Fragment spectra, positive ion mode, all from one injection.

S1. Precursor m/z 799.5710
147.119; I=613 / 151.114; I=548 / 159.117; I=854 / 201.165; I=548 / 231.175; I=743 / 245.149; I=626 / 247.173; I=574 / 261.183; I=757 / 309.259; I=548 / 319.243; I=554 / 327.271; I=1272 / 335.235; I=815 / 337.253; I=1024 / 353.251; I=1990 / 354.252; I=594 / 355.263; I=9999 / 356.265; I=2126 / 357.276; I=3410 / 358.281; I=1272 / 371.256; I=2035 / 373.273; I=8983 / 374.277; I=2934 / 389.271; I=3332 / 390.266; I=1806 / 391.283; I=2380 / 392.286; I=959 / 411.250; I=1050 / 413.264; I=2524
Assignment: The ion is C48H79O9+. This ion alone may not settle the call. (p = 0.96). It comes off at 2.8 min.
Assigned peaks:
391.283 = C24H39O4+
389.271 = C24H37O4+
373.273 = C24H37O3+
371.256 = C24H35O3+
355.263 = C24H35O2+
337.253 = C24H33O+
335.235 = C24H31O+
327.271 = C23H35O+
319.243 = C24H31+
309.259 = C23H33+
261.183 = C17H25O2+
231.175 = C16H23O+
201.165 = C15H21+
159.117 = C12H15+

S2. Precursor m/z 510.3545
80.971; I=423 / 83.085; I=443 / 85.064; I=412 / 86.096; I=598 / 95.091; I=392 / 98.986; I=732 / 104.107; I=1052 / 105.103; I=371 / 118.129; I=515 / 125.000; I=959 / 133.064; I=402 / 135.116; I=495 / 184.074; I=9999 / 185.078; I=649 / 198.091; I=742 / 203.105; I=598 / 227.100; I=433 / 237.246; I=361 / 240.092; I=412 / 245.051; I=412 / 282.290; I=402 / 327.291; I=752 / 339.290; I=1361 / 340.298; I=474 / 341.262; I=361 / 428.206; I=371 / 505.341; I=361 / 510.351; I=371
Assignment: lysophosphatidylcholine; LPC 17:0; C25H52NO7P; [M+H]+. It comes off at 3.7 min.
Assigned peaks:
510.351 = precursor
339.290 = C21H39O3+
327.291 = C20H39O3+
198.091 = C13H12NO+
184.074 = C5H15NO4P+
135.116 = C10H15+
133.064 = C9H9O+
125.000 = C2H6O4P+
104.107 = C5H14NO+
98.986 = H4O4P+
86.096 = C5H12N+
85.064 = C5H9O+
83.085 = C6H11+

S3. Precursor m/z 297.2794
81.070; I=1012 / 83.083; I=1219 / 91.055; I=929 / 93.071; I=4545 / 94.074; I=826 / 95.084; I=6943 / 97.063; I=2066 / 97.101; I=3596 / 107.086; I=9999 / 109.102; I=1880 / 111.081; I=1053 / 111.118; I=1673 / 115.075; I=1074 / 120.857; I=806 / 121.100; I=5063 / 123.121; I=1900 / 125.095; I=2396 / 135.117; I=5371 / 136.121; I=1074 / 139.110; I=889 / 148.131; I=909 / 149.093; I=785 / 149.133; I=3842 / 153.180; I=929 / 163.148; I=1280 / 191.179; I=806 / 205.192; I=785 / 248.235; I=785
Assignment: The ion is C19H37O2+. (p = 1.00). It comes off at 5.7 min.
Assigned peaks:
163.148 = C12H19+
149.133 = C11H17+
135.117 = C10H15+
125.095 = C8H13O+
121.100 = C9H13+
115.075 = C6H11O2+
111.118 = C8H15+
111.081 = C7H11O+
109.102 = C8H13+
107.086 = C8H11+
97.101 = C7H13+
95.084 = C7H11+
93.071 = C7H9+
91.055 = C7H7+
81.070 = C6H9+

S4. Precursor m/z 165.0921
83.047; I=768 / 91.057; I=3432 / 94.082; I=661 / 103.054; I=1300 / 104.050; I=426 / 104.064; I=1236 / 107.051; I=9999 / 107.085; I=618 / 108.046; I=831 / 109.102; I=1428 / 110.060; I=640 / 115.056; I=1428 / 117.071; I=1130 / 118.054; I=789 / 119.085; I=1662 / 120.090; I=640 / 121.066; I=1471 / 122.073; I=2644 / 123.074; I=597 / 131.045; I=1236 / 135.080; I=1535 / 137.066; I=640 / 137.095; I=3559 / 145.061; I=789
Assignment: Ion C10H13O2+, likely [M+H]+ of C10H12O2; structure open. (p = 0.96). It comes off at 6.6 min.
Assigned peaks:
137.095 = C9H13O+
135.080 = C9H11O+
121.066 = C8H9O+
119.085 = C9H11+
117.071 = C9H9+
115.056 = C9H7+
109.102 = C8H13+
107.085 = C8H11+
107.051 = C7H7O+
103.054 = C8H7+

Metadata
Species: Mus musculus
MS platform: impact
Material: feces
Genotype: ApoE knockout
Title: ApoE-Knockout Mice Hypoxia Antibiotics
Keywords: Fecal, Mouse, Hypoxia
